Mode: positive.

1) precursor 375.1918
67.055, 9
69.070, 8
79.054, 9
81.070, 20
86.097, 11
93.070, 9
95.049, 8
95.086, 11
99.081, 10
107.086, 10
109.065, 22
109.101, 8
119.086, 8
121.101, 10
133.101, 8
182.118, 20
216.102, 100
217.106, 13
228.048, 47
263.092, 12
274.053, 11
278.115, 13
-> Fragment formulas: 263.092 C14H15O5+, 216.102 C13H14NO2+, 182.118 C10H16NO2+, 109.065 C7H9O+, 95.086 C7H11+, 81.070 C6H9+. Likely formula C20H26N2O5 ([M+H]+, ion C20H27N2O5+). Class: Carboxylic acids and derivatives. It comes off at 219 s.

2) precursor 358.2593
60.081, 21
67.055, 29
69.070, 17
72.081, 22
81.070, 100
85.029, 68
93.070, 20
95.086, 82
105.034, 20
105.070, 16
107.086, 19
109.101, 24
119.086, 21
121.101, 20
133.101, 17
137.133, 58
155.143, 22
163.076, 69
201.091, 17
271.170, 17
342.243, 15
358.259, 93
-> Fragment formulas: 163.076 C10H11O2+, 137.133 C10H17+, 95.086 C7H11+, 85.029 C4H5O2+, 81.070 C6H9+, 67.055 C5H7+. Lipid: CAR 12:1;O (C19H35NO5, [M+H]+). The places of the oxygens and of any double bond are not determined. It comes off at 219 s.

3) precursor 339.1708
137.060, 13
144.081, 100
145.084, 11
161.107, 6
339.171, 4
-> Fragments: 161.107 C10H13N2+, 144.081 C10H10N+, 137.060 C8H9O2+. Likely formula C20H22N2O3 ([M+H]+, ion C20H23N2O3+). It comes off at 220 s.
Chance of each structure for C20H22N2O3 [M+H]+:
- COc1cc(CCC(=O)NCCc2c[nH]c3ccccc23)ccc1O (in silico): 0.21
- something else: 0.79

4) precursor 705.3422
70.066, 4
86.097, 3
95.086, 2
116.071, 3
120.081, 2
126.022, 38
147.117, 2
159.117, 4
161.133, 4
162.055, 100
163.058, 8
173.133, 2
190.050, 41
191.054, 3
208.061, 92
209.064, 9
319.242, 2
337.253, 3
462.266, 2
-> No confident match or formula. It comes off at 220 s.

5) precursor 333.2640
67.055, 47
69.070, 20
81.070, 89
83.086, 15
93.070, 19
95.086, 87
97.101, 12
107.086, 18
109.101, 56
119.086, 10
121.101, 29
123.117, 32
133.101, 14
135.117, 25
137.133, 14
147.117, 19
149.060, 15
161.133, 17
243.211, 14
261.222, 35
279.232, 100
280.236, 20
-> Peaks explained: 279.232 C18H31O2+, 109.101 C8H13+, 95.086 C7H11+, 81.070 C6H9+. Likely formula C18H36O5 ([M+H]+, ion C18H37O5+). It comes off at 220 s.
Chance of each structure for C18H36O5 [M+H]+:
- CCCCCC(O)C(O)CC(O)CCCCCCCCC(=O)O (in silico): 0.05
- 9,10,13-trihydroxystearic acid, CCCCCC(O)CCC(O)C(O)CCCCCCCC(=O)O: 0.04
- 9,12,13-trihydroxyoctadecanoic acid, CCCCCC(O)C(O)CCC(O)CCCCCCCC(=O)O (in silico): 0.03
- something else: 0.88

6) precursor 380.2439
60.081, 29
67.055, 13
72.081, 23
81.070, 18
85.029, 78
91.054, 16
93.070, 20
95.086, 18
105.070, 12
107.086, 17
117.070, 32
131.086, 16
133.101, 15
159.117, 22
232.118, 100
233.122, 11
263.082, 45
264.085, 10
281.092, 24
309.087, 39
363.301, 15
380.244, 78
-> Peaks explained: 232.118 C10H18NO5+, 159.117 C12H15+, 117.070 C9H9+, 85.029 C4H5O2+, 72.081 C4H10N+, 60.081 C3H10N+. CAR 14:4;O, C21H33NO5, [M+H]+; acylcarnitine by its class-specific fragments. The places of the oxygens and of any double bond are not determined. It comes off at 222 s.

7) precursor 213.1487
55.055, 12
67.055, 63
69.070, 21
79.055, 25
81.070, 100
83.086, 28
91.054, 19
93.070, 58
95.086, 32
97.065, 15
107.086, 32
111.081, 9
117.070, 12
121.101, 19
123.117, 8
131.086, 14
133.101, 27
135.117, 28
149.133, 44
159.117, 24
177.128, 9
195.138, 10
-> Peaks explained: 149.133 C11H17+, 93.070 C7H9+, 81.070 C6H9+, 67.055 C5H7+. The ion is C12H21O3+. It comes off at 222 s.

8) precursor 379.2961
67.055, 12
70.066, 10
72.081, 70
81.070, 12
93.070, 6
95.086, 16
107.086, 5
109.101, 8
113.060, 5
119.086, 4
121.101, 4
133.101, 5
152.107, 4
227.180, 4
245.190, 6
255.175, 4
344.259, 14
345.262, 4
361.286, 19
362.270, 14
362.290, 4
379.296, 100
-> Fragments: 362.270 C22H36NO3+, 361.286 C22H37N2O2+, 344.259 C22H34NO2+, 95.086 C7H11+, 81.070 C6H9+, 72.081 C4H10N+. The ion is C22H39N2O3+. It comes off at 224 s.

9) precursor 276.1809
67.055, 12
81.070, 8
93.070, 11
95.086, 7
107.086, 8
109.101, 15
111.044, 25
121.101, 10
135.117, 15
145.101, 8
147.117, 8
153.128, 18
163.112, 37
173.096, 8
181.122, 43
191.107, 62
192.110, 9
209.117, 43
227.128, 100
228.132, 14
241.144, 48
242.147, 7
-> Fragments: 227.128 C12H19O4+, 191.107 C12H15O2+. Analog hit: 4-Oxododecanedioic acid | O=C(O)CCCCCCCC(=O)CCC(=O)O | [M+NH4]+ | delta +14.0157 | +CH2. (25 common, 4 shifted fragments) Formula C13H22O5, [M+NH4]+. Reads as one more CH2 (methylated form or homolog). Treat the relationship as a lead only. It comes off at 224 s.

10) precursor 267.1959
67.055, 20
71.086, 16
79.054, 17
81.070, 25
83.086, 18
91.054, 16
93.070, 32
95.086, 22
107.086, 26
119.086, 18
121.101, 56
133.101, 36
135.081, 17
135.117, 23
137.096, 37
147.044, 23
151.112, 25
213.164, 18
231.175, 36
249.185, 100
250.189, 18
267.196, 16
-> Fragment formulas: 249.185 C16H25O2+, 231.175 C16H23O+, 137.096 C9H13O+, 133.101 C10H13+. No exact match. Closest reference: FA 18:2;O3 ([M+H-2H2O]+ 293.2111), shifted by -26.0157 (-C2H2). (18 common, 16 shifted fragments) Ion formula C16H27O3+. The scaffold is a hypothesis. It comes off at 225 s.

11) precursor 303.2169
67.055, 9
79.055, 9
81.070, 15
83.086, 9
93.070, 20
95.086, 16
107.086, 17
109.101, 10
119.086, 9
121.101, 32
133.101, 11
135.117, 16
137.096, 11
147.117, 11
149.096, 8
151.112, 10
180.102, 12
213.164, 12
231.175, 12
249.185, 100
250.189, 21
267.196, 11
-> Fragments: 249.185 C16H25O2+, 135.117 C10H15+, 107.086 C8H11+, 95.086 C7H11+, 93.070 C7H9+, 81.070 C6H9+. Level 3: related to the [M+H]+ ion of 13,14-dihydro Prostaglandin F1-alpha, CCCCCC(O)CCC1C(O)CC(O)C1CCCCCCC(=O)O, with -C4H8 (-56.0626 Da). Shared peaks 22, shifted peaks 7. Ion C16H31O5+, neutral C16H30O5. The scaffold is a hypothesis. It comes off at 226 s.

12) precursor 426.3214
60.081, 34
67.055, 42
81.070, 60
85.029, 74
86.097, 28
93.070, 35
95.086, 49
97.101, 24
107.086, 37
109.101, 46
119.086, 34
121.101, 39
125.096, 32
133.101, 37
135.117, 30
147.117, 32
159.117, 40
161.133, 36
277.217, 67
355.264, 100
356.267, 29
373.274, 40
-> Peaks explained: 355.264 C24H35O2+, 85.029 C4H5O2+. Lipid: CAR 17:2;O (C24H43NO5, [M+H]+). It comes off at 226 s.

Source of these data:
Sample origin: Mus musculus
Mass spectrometer: Q Exactive
Material: feces
Method: C18 positive mode DDA Q Exactive
Project: Maternal Infant Mouse Antibiotics
Accession: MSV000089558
